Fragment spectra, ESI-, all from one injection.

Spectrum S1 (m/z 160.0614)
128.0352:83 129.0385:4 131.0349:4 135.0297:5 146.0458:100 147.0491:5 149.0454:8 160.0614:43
Assigned ions: 146.0458 C5H8NO4-, 128.0352 C5H6NO3-. The ion is C6H10NO4-. (p = 1.00).

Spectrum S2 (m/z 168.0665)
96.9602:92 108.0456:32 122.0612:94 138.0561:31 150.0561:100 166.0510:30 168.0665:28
Fragment formulas: 150.0561 C8H8NO2-, 138.0561 C7H8NO2-, 122.0612 C7H8NO-, 108.0456 C6H6NO-. The ion is C8H10NO3-. (p = 1.00).

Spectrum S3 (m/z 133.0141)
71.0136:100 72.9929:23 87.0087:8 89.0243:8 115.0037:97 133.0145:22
Fragments: 115.0037 C4H3O4-, 87.0087 C3H3O3-, 72.9929 C2HO3-, 71.0136 C3H3O2-. The ion is C4H5O5-. Class: Hydroxy acids and derivatives. (p = 1.00).

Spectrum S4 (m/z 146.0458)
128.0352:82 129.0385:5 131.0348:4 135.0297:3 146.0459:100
The ion is C5H8NO4-. (p = 1.00).

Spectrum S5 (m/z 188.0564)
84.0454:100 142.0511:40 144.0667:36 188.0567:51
The ion is C7H10NO5-. (p = 0.99).

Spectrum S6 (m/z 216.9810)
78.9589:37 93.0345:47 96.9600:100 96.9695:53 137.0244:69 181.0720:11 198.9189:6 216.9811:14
Fragment formulas: 137.0244 C7H5O3-, 96.9600 HO4S-, 93.0345 C6H5O-. C7H5O6S-; most likely C7H6O6S as [M-H]-. No structure assigned. (p = 1.00).
Structure candidates for C7H6O6S [M-H]-, most likely first: sulfo 4-hydroxybenzoate, O=C(OS(=O)(=O)O)c1ccc(O)cc1: 34%; sulfo 2-hydroxybenzoate, O=C(OS(=O)(=O)O)c1ccccc1O: 16%; 4-Hydroxybenzoic acid sulfate, O=C(O)c1ccc(OS(=O)(=O)O)cc1: 3%; not listed: 47%

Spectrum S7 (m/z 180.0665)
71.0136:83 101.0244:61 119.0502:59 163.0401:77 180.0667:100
Peaks explained: 163.0401 C9H7O3-, 119.0502 C8H7O-, 101.0244 C4H5O3-, 71.0136 C3H3O2-. The ion is C9H10NO3-. (p = 1.00).

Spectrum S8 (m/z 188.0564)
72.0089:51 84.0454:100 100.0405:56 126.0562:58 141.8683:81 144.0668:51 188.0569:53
Fragments: 126.0562 C6H8NO2-, 84.0454 C4H6NO-. The ion is C7H10NO5-. (p = 1.00).

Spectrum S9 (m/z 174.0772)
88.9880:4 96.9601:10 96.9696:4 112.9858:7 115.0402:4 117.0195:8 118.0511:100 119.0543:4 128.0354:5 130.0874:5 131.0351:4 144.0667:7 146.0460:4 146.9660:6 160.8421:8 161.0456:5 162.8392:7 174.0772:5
Main product ions: 144.0667 C6H10NO3-, 128.0354 C5H6NO3-, 118.0511 C4H8NO3-, 117.0195 C4H5O4-. The ion is C7H12NO4-. (p = 0.99).

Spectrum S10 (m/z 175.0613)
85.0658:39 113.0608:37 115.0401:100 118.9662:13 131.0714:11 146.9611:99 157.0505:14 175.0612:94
Peaks explained: 157.0505 C7H9O4-, 115.0401 C5H7O3-, 113.0608 C6H9O2-, 85.0658 C5H9O-. The ion is C7H11O5-. (p = 1.00).

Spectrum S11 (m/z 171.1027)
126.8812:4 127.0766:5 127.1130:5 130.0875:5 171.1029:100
Assigned ions: 127.1130 C8H15O-, 127.0766 C7H11O2-. The ion is C9H15O3-. (p = 0.99).

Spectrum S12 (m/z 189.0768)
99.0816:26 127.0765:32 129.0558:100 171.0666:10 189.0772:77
The ion is C8H13O5-. (p = 1.00).
